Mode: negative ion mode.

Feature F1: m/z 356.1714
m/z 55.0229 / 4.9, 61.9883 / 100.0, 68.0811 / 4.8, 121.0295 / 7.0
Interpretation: The ion is C17H26NO7-. Collision energy 27.5.
Peak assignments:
- 121.0295 = C7H5O2-

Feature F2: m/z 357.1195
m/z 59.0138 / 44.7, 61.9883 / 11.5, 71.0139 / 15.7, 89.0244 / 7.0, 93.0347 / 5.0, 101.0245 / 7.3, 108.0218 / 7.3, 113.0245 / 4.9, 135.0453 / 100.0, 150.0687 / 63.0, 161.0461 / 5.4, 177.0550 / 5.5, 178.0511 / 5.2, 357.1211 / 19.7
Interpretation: The ion is C16H21O9-. Collision energy 27.5.
Peak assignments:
- 59.0138 = C2H3O2-
- 71.0139 = C3H3O2-
- 89.0244 = C3H5O3-
- 93.0347 = C6H5O-
- 101.0245 = C4H5O3-
- 113.0245 = C5H5O3-
- 135.0453 = C8H7O2-
- 150.0687 = C9H10O2-•
- 161.0461 = C6H9O5-
- 357.1211 = precursor

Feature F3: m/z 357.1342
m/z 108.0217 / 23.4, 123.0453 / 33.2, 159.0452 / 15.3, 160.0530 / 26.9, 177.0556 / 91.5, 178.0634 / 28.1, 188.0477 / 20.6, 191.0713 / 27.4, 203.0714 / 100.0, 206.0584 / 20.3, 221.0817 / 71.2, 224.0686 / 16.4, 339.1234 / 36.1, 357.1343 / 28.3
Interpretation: Likely formula C20H22O6 ([M-H]-, ion C20H21O6-). Collision energy 27.5.
Peak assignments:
- 108.0217 = C6H4O2-•
- 123.0453 = C7H7O2-
- 159.0452 = C10H7O2-
- 160.0530 = C10H8O2-•
- 177.0556 = C10H9O3-
- 178.0634 = C10H10O3-•
- 188.0477 = C11H8O3-•
- 191.0713 = C11H11O3-
- 203.0714 = C12H11O3-
- 206.0584 = C11H10O4-•
- 221.0817 = C12H13O4-
- 357.1343 = precursor

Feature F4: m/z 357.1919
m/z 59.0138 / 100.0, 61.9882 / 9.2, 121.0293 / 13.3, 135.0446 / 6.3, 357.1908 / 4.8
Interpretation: The ion is C18H29O7-. Collision energy 27.5.
Peak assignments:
- 59.0138 = C2H3O2-
- 121.0293 = C7H5O2-
- 135.0446 = C8H7O2-
- 357.1908 = precursor

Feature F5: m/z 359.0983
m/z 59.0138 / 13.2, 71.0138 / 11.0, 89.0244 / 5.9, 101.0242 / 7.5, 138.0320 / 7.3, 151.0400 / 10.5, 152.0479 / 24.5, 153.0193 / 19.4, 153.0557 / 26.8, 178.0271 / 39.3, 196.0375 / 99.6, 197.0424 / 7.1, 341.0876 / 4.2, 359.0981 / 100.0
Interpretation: Likely formula C15H20O10 ([M-H]-, ion C15H19O10-). Likely class: Organooxygen compounds. Collision energy 27.5.
Peak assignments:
- 59.0138 = C2H3O2-
- 71.0138 = C3H3O2-
- 89.0244 = C3H5O3-
- 101.0242 = C4H5O3-
- 151.0400 = C8H7O3-
- 152.0479 = C8H8O3-•
- 153.0193 = C7H5O4-
- 153.0557 = C8H9O3-
- 178.0271 = C9H6O4-•
- 196.0375 = C9H8O5-•
- 359.0981 = precursor

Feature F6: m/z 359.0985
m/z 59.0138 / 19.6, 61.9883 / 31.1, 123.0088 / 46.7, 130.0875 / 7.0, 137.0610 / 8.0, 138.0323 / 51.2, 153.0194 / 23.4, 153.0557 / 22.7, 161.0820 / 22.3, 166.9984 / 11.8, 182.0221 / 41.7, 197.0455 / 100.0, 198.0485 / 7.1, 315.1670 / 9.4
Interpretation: The ion is C15H19O10-. Collision energy 27.5.
Peak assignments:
- 59.0138 = C2H3O2-
- 137.0610 = C8H9O2-
- 138.0323 = C7H6O3-•
- 153.0194 = C7H5O4-
- 153.0557 = C8H9O3-
- 161.0820 = C7H13O4-
- 182.0221 = C8H6O5-•
- 197.0455 = C9H9O5-

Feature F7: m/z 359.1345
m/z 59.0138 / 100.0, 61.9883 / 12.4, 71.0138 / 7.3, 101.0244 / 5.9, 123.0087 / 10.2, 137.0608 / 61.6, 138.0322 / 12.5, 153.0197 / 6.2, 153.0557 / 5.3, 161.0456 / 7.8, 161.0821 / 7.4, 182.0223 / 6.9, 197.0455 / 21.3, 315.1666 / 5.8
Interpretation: The ion is C16H23O9-. Collision energy 27.5.
Peak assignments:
- 59.0138 = C2H3O2-
- 71.0138 = C3H3O2-
- 101.0244 = C4H5O3-
- 137.0608 = C8H9O2-
- 138.0322 = C7H6O3-•
- 153.0197 = C7H5O4-
- 153.0557 = C8H9O3-
- 161.0456 = C6H9O5-
- 161.0821 = C7H13O4-
- 197.0455 = C9H9O5-

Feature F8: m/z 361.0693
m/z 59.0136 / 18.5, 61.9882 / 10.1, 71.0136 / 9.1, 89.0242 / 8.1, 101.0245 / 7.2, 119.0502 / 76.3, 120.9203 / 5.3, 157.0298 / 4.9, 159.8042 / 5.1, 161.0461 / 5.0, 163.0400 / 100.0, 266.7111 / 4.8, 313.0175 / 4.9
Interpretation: The ion is C15H18ClO8-. Collision energy 27.5.
Peak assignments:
- 59.0136 = C2H3O2-
- 71.0136 = C3H3O2-
- 89.0242 = C3H5O3-
- 101.0245 = C4H5O3-
- 119.0502 = C8H7O-
- 161.0461 = C6H9O5-
- 163.0400 = C9H7O3-

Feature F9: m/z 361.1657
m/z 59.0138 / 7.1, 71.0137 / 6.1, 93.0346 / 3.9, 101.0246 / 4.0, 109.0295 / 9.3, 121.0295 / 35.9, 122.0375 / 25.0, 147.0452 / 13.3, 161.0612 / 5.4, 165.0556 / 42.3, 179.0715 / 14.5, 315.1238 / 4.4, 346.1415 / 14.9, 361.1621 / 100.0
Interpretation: Secoisolariciresinol, C20H26O6, [M-H]-, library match (level 2). SMILES COc1cc(CC(CO)C(CO)Cc2ccc(O)c(OC)c2)ccc1O. Collision energy 27.5.
Peak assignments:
- 93.0346 = C6H5O-
- 109.0295 = C6H5O2-
- 121.0295 = C7H5O2- from *c1ccc(O)c(OC)c1
- 122.0375 = C7H6O2-•
- 147.0452 = C9H7O2-
- 161.0612 = C10H9O2-
- 165.0556 = C9H9O3-
- 179.0715 = C10H11O3- from *C(CO)Cc1ccc(O)c(OC)c1
- 315.1238 = C18H19O5- (C2H6O lost)

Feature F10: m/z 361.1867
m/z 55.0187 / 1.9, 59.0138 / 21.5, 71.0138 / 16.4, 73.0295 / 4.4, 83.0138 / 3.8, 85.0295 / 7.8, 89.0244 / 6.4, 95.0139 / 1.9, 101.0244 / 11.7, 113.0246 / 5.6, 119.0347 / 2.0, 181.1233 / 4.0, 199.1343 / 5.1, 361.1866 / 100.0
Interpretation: Likely formula C17H30O8 ([M-H]-, ion C17H29O8-). Collision energy 27.5.
Peak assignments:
- 55.0187 = C3H3O-
- 59.0138 = C2H3O2-
- 71.0138 = C3H3O2-
- 73.0295 = C3H5O2-
- 83.0138 = C4H3O2-
- 85.0295 = C4H5O2-
- 89.0244 = C3H5O3-
- 95.0139 = C5H3O2-
- 101.0244 = C4H5O3-
- 113.0246 = C5H5O3-
- 119.0347 = C4H7O4-
- 181.1233 = C11H17O2-
- 199.1343 = C11H19O3-
- 361.1866 = precursor

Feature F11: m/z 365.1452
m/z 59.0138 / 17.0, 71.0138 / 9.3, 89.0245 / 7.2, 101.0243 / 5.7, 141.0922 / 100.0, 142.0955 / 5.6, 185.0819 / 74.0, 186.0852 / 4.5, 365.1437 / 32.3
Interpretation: Likely formula C15H26O10 ([M-H]-, ion C15H25O10-). Likely class: Fatty Acyls. Collision energy 27.5.
Peak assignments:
- 59.0138 = C2H3O2-
- 71.0138 = C3H3O2-
- 89.0245 = C3H5O3-
- 101.0243 = C4H5O3-
- 141.0922 = C8H13O2-
- 185.0819 = C9H13O4-
- 365.1437 = precursor

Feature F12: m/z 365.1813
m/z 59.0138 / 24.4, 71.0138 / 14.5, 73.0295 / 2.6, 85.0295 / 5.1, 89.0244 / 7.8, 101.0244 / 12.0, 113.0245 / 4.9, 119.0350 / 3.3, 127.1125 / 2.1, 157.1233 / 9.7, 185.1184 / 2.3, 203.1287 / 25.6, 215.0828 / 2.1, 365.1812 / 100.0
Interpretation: Likely formula C16H30O9 ([M-H]-, ion C16H29O9-). Collision energy 27.5.
Peak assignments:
- 59.0138 = C2H3O2-
- 71.0138 = C3H3O2-
- 73.0295 = C3H5O2-
- 85.0295 = C4H5O2-
- 89.0244 = C3H5O3-
- 101.0244 = C4H5O3-
- 113.0245 = C5H5O3-
- 119.0350 = C4H7O4-
- 127.1125 = C8H15O-
- 157.1233 = C9H17O2-
- 185.1184 = C10H17O3-
- 203.1287 = C10H19O4-
- 365.1812 = precursor

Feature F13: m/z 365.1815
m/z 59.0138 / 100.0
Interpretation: Precursor ion composition C16H29O9-; no structure assigned. Collision energy 27.5.
Peak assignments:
- 59.0138 = C2H3O2-

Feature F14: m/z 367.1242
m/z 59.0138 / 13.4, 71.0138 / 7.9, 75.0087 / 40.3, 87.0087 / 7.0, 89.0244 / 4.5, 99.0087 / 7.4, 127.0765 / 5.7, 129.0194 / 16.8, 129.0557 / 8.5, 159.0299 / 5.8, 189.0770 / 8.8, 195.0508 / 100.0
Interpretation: Likely formula C14H24O11 ([M-H]-, ion C14H23O11-). Collision energy 27.5.
Peak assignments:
- 59.0138 = C2H3O2-
- 71.0138 = C3H3O2-
- 75.0087 = C2H3O3-
- 87.0087 = C3H3O3-
- 89.0244 = C3H5O3-
- 99.0087 = C4H3O3-
- 127.0765 = C7H11O2-
- 129.0194 = C5H5O4-
- 129.0557 = C6H9O3-
- 159.0299 = C6H7O5-
- 189.0770 = C8H13O5-
- 195.0508 = C6H11O7-

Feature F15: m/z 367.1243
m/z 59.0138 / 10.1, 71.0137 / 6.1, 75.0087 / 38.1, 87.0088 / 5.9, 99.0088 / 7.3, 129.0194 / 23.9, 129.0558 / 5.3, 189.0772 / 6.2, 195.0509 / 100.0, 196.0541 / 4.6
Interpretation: Likely formula C14H24O11 ([M-H]-, ion C14H23O11-). Collision energy 27.5.
Peak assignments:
- 59.0138 = C2H3O2-
- 71.0137 = C3H3O2-
- 75.0087 = C2H3O3-
- 87.0088 = C3H3O3-
- 99.0088 = C4H3O3-
- 129.0194 = C5H5O4-
- 129.0558 = C6H9O3-
- 189.0772 = C8H13O5-
- 195.0509 = C6H11O7-

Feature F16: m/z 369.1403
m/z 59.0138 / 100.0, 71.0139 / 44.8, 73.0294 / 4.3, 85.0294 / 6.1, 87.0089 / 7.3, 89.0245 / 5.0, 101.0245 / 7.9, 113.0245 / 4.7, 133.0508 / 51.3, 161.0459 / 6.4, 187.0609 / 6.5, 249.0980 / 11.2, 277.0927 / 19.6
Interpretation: The ion is C14H25O11-. Collision energy 27.5.
Peak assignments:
- 59.0138 = C2H3O2-
- 71.0139 = C3H3O2-
- 73.0294 = C3H5O2-
- 85.0294 = C4H5O2-
- 87.0089 = C3H3O3-
- 89.0245 = C3H5O3-
- 101.0245 = C4H5O3-
- 113.0245 = C5H5O3-
- 133.0508 = C5H9O4-
- 161.0459 = C6H9O5-
- 187.0609 = C8H11O5-
- 249.0980 = C10H17O7-

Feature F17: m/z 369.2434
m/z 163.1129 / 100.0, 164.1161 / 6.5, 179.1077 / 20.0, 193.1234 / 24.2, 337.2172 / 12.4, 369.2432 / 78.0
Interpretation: Likely formula C24H34O3 ([M-H]-, ion C24H33O3-). Collision energy 27.5.
Peak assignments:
- 163.1129 = C11H15O-
- 179.1077 = C11H15O2-
- 193.1234 = C12H17O2-
- 369.2432 = precursor

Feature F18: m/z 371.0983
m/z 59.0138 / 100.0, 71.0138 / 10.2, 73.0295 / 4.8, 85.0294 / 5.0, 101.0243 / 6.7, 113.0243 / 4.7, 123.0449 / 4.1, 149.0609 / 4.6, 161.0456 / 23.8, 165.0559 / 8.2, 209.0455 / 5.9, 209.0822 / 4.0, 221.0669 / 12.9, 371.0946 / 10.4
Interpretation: The ion is C16H19O10-. Collision energy 27.5.
Peak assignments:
- 59.0138 = C2H3O2-
- 71.0138 = C3H3O2-
- 73.0295 = C3H5O2-
- 85.0294 = C4H5O2-
- 101.0243 = C4H5O3-
- 113.0243 = C5H5O3-
- 123.0449 = C7H7O2-
- 149.0609 = C9H9O2-
- 161.0456 = C6H9O5-
- 165.0559 = C9H9O3-
- 209.0455 = C10H9O5-
- 209.0822 = C11H13O4-
- 221.0669 = C8H13O7-

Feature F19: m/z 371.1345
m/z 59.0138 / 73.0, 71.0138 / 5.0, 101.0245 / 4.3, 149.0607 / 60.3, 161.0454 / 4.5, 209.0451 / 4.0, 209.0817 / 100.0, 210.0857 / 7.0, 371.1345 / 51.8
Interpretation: Likely formula C17H24O9 ([M-H]-, ion C17H23O9-). Collision energy 27.5.
Peak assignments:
- 59.0138 = C2H3O2-
- 71.0138 = C3H3O2-
- 101.0245 = C4H5O3-
- 149.0607 = C9H9O2-
- 161.0454 = C6H9O5-
- 209.0817 = C11H13O4-
- 371.1345 = precursor
Chance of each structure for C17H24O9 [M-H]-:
- O=C(O)CC(O)CCc1ccc(OC2OC(CO)C(O)C(O)C2O)cc1 (in silico) (13%)
- not listed (87%)

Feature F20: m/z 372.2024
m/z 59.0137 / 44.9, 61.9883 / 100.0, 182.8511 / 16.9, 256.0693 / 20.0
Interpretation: The ion is C18H30NO7-. Collision energy 27.5.
Peak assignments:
- 59.0137 = C2H3O2-

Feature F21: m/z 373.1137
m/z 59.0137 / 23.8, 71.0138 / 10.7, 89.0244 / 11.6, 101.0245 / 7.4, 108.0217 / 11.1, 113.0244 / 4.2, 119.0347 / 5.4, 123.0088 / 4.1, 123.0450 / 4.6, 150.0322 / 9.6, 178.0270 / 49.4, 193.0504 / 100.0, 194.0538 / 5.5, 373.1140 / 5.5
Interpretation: Likely formula C16H22O10 ([M-H]-, ion C16H21O10-). Likely class: Organooxygen compounds. Collision energy 27.5.
Peak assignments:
- 59.0137 = C2H3O2-
- 71.0138 = C3H3O2-
- 89.0244 = C3H5O3-
- 101.0245 = C4H5O3-
- 108.0217 = C6H4O2-•
- 113.0244 = C5H5O3-
- 119.0347 = C4H7O4-
- 123.0450 = C7H7O2-
- 178.0270 = C9H6O4-•
- 193.0504 = C10H9O4-
- 373.1140 = precursor
Chance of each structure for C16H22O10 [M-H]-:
- COc1cc(C(=O)C(O)COC2OC(CO)C(O)C(O)C2O)ccc1O (in silico) (15%)
- COc1cc(C(=O)C(CO)OC2OC(CO)C(O)C(O)C2O)ccc1O (in silico) (6%)
- not listed (79%)

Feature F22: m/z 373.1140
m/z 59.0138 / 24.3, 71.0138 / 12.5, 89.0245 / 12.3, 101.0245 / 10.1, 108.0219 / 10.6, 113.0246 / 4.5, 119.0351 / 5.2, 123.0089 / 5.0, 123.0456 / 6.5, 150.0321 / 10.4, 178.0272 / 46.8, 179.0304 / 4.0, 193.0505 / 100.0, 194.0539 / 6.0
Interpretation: Likely formula C16H22O10 ([M-H]-, ion C16H21O10-). Likely class: Organooxygen compounds. Collision energy 27.5.
Peak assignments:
- 59.0138 = C2H3O2-
- 71.0138 = C3H3O2-
- 89.0245 = C3H5O3-
- 101.0245 = C4H5O3-
- 108.0219 = C6H4O2-•
- 113.0246 = C5H5O3-
- 119.0351 = C4H7O4-
- 123.0456 = C7H7O2-
- 150.0321 = C8H6O3-•
- 178.0272 = C9H6O4-•
- 193.0505 = C10H9O4-
Chance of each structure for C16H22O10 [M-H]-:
- COc1cc(C(=O)C(O)COC2OC(CO)C(O)C(O)C2O)ccc1O (in silico) (15%)
- COc1cc(C(=O)C(CO)OC2OC(CO)C(O)C(O)C2O)ccc1O (in silico) (6%)
- not listed (79%)

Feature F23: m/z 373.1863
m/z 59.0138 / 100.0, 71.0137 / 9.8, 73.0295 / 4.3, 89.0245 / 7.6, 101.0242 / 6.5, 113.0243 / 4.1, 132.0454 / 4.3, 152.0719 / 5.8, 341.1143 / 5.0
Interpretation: Likely formula C18H30O8 ([M-H]-, ion C18H29O8-). Collision energy 27.5.
Peak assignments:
- 59.0138 = C2H3O2-
- 71.0137 = C3H3O2-
- 73.0295 = C3H5O2-
- 89.0245 = C3H5O3-
- 101.0242 = C4H5O3-
- 113.0243 = C5H5O3-

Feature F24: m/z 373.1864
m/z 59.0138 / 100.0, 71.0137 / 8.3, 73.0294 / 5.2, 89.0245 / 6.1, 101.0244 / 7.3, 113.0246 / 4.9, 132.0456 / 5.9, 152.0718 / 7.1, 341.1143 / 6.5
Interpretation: Likely formula C18H30O8 ([M-H]-, ion C18H29O8-). Collision energy 27.5.
Peak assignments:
- 59.0138 = C2H3O2-
- 71.0137 = C3H3O2-
- 73.0294 = C3H5O2-
- 89.0245 = C3H5O3-
- 101.0244 = C4H5O3-
- 113.0246 = C5H5O3-

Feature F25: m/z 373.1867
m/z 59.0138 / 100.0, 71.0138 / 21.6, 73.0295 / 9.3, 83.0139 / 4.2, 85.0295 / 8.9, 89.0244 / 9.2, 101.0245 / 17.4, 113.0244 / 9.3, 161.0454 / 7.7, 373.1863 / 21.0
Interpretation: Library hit: 2-[2-[(Z)-pent-2-enyl]-3-[3,4,5-trihydroxy-6-(hydroxymethyl)oxan-2-yl]oxycyclopentyl]acetic acid; C18H30O8; [M-H]-; C1(OC2OC(CO)C(O)C(O)C2O)CCC(CC(=O)O)C1CC=CCC. Isomers are not excluded. Collision energy 27.5.
Peak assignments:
- 59.0138 = C2H3O2-
- 71.0138 = C3H3O2-
- 73.0295 = C3H5O2-
- 83.0139 = C4H3O2-
- 85.0295 = C4H5O2-
- 89.0244 = C3H5O3-
- 101.0245 = C4H5O3-
- 113.0244 = C5H5O3-
- 373.1863 = precursor

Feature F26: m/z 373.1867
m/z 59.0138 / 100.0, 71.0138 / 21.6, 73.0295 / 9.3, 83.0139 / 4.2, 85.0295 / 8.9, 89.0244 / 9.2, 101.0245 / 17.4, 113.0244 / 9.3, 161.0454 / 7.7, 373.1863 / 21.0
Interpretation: Neutral formula C18H30O8 ([M-H]-); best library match 2-[2-[(Z)-pent-2-enyl]-3-[3,4,5-trihydroxy-6-(hydroxymethyl)oxan-2-yl]oxycyclopentyl]acetic acid, SMILES CCC=CCC1C(CC(=O)O)CCC1OC1OC(CO)C(O)C(O)C1O. Regioisomers cannot be ruled out by MS2. Collision energy 27.5.
Peak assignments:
- 59.0138 = C2H3O2-
- 71.0138 = C3H3O2-
- 73.0295 = C3H5O2-
- 83.0139 = C4H3O2-
- 85.0295 = C4H5O2-
- 89.0244 = C3H5O3-
- 101.0245 = C4H5O3-
- 113.0244 = C5H5O3-
- 373.1863 = precursor

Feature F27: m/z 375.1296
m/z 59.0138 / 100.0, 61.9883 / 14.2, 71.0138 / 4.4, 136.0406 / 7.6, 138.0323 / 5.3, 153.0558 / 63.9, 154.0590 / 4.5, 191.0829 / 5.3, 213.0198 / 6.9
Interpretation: The ion is C16H23O10-. Collision energy 27.5.
Peak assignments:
- 59.0138 = C2H3O2-
- 71.0138 = C3H3O2-
- 153.0558 = C8H9O3-

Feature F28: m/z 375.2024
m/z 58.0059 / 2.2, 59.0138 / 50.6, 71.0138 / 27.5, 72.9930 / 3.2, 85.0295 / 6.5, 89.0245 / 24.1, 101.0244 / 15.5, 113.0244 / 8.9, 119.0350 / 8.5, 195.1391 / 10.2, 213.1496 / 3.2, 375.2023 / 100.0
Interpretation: The ion is C18H31O8-. Collision energy 27.5.
Peak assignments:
- 59.0138 = C2H3O2-
- 71.0138 = C3H3O2-
- 72.9930 = C2HO3-
- 85.0295 = C4H5O2-
- 89.0245 = C3H5O3-
- 101.0244 = C4H5O3-
- 113.0244 = C5H5O3-
- 119.0350 = C4H7O4-
- 195.1391 = C12H19O2-
- 213.1496 = C12H21O3-
- 375.2023 = precursor

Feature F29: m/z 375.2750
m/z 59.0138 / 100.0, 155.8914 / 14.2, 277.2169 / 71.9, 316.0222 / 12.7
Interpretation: The ion is C20H39O6-. Collision energy 27.5.
Peak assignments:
- 59.0138 = C2H3O2-
Chance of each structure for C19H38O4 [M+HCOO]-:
- 2,4-dihydroxyheptadecyl acetate, CCCCCCCCCCCCCC(O)CC(O)COC(C)=O (28%)
- not listed (72%)

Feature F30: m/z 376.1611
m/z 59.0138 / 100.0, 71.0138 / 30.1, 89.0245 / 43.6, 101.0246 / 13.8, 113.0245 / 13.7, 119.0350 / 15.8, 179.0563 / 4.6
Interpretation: The ion is C16H26NO9-. Collision energy 27.5.
Peak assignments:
- 59.0138 = C2H3O2-
- 71.0138 = C3H3O2-
- 89.0245 = C3H5O3-
- 101.0246 = C4H5O3-
- 113.0245 = C5H5O3-
- 119.0350 = C4H7O4-
- 179.0563 = C6H11O6-

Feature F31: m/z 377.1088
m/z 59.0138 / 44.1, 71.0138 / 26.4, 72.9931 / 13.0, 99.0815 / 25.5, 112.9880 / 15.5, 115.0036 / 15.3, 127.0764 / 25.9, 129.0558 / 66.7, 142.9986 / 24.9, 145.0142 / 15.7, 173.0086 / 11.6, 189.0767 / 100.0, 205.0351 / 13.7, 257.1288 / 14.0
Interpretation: Likely formula C15H22O11 ([M-H]-, ion C15H21O11-). Collision energy 27.5.
Peak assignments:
- 59.0138 = C2H3O2-
- 71.0138 = C3H3O2-
- 72.9931 = C2HO3-
- 99.0815 = C6H11O-
- 112.9880 = C4HO4-
- 115.0036 = C4H3O4-
- 127.0764 = C7H11O2-
- 129.0558 = C6H9O3-
- 142.9986 = C5H3O5-
- 145.0142 = C5H5O5-
- 189.0767 = C8H13O5-
- 205.0351 = C7H9O7-

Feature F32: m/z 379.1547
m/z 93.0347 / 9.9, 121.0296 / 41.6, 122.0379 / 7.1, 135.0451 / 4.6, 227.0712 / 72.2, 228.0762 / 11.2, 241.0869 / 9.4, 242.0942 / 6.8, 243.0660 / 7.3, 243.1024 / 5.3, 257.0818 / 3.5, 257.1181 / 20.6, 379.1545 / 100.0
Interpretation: The ion is C23H23O5-. Collision energy 27.5.
Peak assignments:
- 93.0347 = C6H5O-
- 121.0296 = C7H5O2-
- 135.0451 = C8H7O2-
- 227.0712 = C14H11O3-
- 241.0869 = C15H13O3-
- 257.0818 = C15H13O4-
- 379.1545 = precursor

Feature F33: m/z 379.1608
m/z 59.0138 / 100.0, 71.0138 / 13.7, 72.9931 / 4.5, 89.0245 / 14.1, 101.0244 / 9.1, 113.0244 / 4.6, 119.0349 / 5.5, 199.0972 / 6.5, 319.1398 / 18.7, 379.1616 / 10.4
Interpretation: The ion is C16H27O10-. Likely class: Fatty Acyls. Collision energy 27.5.
Peak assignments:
- 59.0138 = C2H3O2-
- 71.0138 = C3H3O2-
- 72.9931 = C2HO3-
- 89.0245 = C3H5O3-
- 101.0244 = C4H5O3-
- 113.0244 = C5H5O3-
- 119.0349 = C4H7O4-
- 319.1398 = C14H23O8- (C2H4O2 lost)
- 379.1616 = precursor

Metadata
Source given for the study: Bletilla striata
Mass spectrometer: Q Exactive
Dataset: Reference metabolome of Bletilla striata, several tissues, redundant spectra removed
